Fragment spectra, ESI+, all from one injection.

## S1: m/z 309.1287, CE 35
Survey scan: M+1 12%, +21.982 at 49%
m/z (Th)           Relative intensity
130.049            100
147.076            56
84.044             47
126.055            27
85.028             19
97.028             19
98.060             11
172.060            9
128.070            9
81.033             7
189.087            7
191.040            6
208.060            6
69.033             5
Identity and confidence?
C11H21N2O8+; most likely C11H20N2O8 as [M+H]+. No structure assigned. Class: Carboxylic acids and derivatives. Retention 66 s.
Ranked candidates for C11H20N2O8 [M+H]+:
- NC(=O)CCC(NCC1(O)OCC(O)C(O)C1O)C(=O)O: 12%
- NC(=O)CCC(NCC(=O)C(O)C(O)C(O)CO)C(=O)O: 10%
- NC(=O)CCC(NC(C=O)C(O)C(O)C(O)CO)C(=O)O (in silico): 9%
- NC(=O)CCC(NC1OC(CO)C(O)C(O)C1O)C(=O)O: 5%
- none of these: 64%
Peak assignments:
- 69.033 C4H5O+
- 81.033 C5H5O+
- 84.044 C4H6NO+
- 85.028 C4H5O2+
- 97.028 C5H5O2+
- 98.060 C5H8NO+
- 126.055 C6H8NO2+ (C5H13NO6 lost)
- 128.070 C6H10NO2+ (C5H11NO6 lost)
- 130.049 C5H8NO3+ (C6H13NO5 lost)
- 147.076 C5H11N2O3+ (C6H10O5 lost)
- 172.060 C7H10NO4+ (C4H11NO4 lost)
- 189.087 C7H13N2O4+ (C4H8O4 lost)
- 208.060 C10H10NO4+ (CH11NO4 lost)

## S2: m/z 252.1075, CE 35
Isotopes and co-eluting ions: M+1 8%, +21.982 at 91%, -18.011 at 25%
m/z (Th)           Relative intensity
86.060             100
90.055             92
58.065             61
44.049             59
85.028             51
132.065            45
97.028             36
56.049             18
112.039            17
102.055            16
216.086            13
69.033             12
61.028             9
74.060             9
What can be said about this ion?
C9H18NO7+; most likely C9H17NO7 as [M+H]+. No structure assigned. Retention 67 s.
Ranked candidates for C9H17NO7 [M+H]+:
- CC(NC(C=O)C(O)C(O)C(O)CO)C(=O)O: 10%
- N-(1-deoxy-fructopyranos-1-yl)-alanine betaine, CC(NCC1(O)OCC(O)C(O)C1O)C(=O)O: 6%
- N-(1-Deoxy-1-fructosyl)alanine, CC(NCC1(O)OC(CO)C(O)C1O)C(=O)O: 5%
- none of these: 79%
Peak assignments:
- 44.049 C2H6N+
- 56.049 C3H6N+ (C6H12O7 lost)
- 58.065 C3H8N+ (C6H10O7 lost)
- 61.028 C2H5O2+ (C7H13NO5 lost)
- 69.033 C4H5O+ (C5H13NO6 lost)
- 74.060 C3H8NO+ (C6H10O6 lost)
- 85.028 C4H5O2+ (C5H13NO5 lost)
- 86.060 C4H8NO+ (C5H10O6 lost)
- 90.055 C3H8NO2+ (C6H10O5 lost)
- 97.028 C5H5O2+ (C4H13NO5 lost)
- 102.055 C4H8NO2+ (C5H10O5 lost)
- 112.039 C5H6NO2+ (C4H12O5 lost)
- 132.065 C5H10NO3+ (C4H8O4 lost)
- 216.086 C9H14NO5+ (2 H2O lost)

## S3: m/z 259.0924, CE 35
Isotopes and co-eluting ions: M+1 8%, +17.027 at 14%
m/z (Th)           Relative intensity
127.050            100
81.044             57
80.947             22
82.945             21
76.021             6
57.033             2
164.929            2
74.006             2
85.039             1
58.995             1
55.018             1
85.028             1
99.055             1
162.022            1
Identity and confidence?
C10H15N2O6+; most likely C10H14N2O6 as [M+H]+. No structure assigned. Retention 73 s.
Ranked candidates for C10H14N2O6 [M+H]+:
- Imidazoleacetic acid riboside, O=C(O)Cc1cn(C2OC(CO)C(O)C2O)cn1: 23%
- none of these: 77%
Peak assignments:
- 81.044 C4H5N2+ (C6H10O6 lost)
- 127.050 C5H7N2O2+ (C5H8O4 lost)

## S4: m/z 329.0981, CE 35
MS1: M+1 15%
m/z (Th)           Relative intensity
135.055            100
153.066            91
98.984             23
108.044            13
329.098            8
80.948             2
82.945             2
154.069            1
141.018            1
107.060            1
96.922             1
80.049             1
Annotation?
C13H17N2O8+; most likely C13H16N2O8 as [M+H]+. No structure assigned. Class: Organooxygen compounds. Retention 74 s.
Peak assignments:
- 108.044 C6H6NO+
- 135.055 C7H7N2O+ (C6H10O7 lost)
- 153.066 C7H9N2O2+ (C6H8O6 lost)
- 329.098 precursor

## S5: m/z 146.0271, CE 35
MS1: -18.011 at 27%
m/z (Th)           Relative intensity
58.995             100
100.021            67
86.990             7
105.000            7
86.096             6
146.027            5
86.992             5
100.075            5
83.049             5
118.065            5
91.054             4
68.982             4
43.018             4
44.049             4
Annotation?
Ion formula C5H8NO2S+; adduct and structure open. Class: Carboxylic acids and derivatives. May be an in-source fragment. Retention 82 s.
Peak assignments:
- 43.018 C2H3O+ (C3H5NOS lost)
- 58.995 C2H3S+ (C3H5NO2 lost)
- 83.049 C5H7O+ (HNOS lost)
- 86.990 C3H3OS+ (C2H5NO lost)
- 100.021 C4H6NS+ (CH2O2 lost)
- 105.000 C3H5O2S+ (C2H3N lost)
- 146.027 precursor

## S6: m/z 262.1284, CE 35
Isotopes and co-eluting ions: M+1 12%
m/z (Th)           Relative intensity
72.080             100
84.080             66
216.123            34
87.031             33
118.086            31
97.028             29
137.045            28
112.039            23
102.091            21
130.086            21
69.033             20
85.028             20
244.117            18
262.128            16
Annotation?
Ion formula C11H20NO6+; adduct and structure open. Class: Carboxylic acids and derivatives. Retention 90 s.
Peak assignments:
- 69.033 C4H5O+ (C7H15NO5 lost)
- 72.080 C4H10N+ (C7H10O6 lost)
- 84.080 C5H10N+ (C6H10O6 lost)
- 85.028 C4H5O2+ (C7H15NO4 lost)
- 97.028 C5H5O2+ (C6H15NO4 lost)
- 102.091 C5H12NO+ (C6H8O5 lost)
- 112.039 C5H6NO2+ (C6H14O4 lost)
- 118.086 C5H12NO2+ (C6H8O4 lost)
- 130.086 C6H12NO2+ (C5H8O4 lost)
- 216.123 C10H18NO4+ (CH2O2 lost)
- 244.117 C11H18NO5+ (H2O lost)
- 262.128 precursor

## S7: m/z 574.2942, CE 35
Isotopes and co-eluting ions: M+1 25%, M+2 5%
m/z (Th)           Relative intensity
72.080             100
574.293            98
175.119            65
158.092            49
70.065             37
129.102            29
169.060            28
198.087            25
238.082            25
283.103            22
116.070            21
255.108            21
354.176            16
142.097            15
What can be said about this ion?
C22H40N9O9+; most likely C22H39N9O9 as [M+H]+. No structure assigned. Class: Polypeptides. Retention 96 s.
Peak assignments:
- 70.065 C4H8N+
- 72.080 C4H10N+
- 116.070 C5H10NO2+
- 129.102 C6H13N2O+
- 142.097 C6H12N3O+
- 158.092 C6H12N3O2+
- 169.060 C7H9N2O3+
- 175.119 C6H15N4O2+
- 198.087 C8H12N3O3+
- 255.108 C10H15N4O4+
- 283.103 C11H15N4O5+
- 354.176 C15H24N5O5+
- 574.293 precursor

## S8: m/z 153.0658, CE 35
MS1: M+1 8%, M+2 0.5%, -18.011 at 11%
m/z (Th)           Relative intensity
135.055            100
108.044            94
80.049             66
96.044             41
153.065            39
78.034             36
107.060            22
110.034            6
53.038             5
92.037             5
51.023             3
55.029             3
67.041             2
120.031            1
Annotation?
C7H9N2O2+; most likely C7H8N2O2 as [M+H]+. No structure assigned. Retention 97 s.
Ranked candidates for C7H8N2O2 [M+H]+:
- 2-(methylamino)pyridine-3-carboxylic acid, CNc1ncccc1C(=O)O: 35%
- none of these: 65%
Peak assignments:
- 53.038 C4H5+ (C3H4N2O2 lost)
- 78.034 C5H4N+ (C2H5NO2 lost)
- 80.049 C5H6N+ (C2H3NO2 lost)
- 96.044 C5H6NO+ (C2H3NO lost)
- 107.060 C6H7N2+ (CH2O2 lost)
- 108.044 C6H6NO+ (CH3NO lost)
- 135.055 C7H7N2O+ (H2O lost)
- 153.065 precursor

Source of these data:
Species: Homo sapiens
MS platform: Thermo Orbitrap Fusion Lumos Tribrid
Study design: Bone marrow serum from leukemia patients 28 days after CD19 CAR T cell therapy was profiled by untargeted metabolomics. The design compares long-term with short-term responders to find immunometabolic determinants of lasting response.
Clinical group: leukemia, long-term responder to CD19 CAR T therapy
Method: reversed-phase positive
Time: day 28 after CAR T infusion
Material: bone marrow serum
Treatment: CD19 CAR T cell therapy
Study: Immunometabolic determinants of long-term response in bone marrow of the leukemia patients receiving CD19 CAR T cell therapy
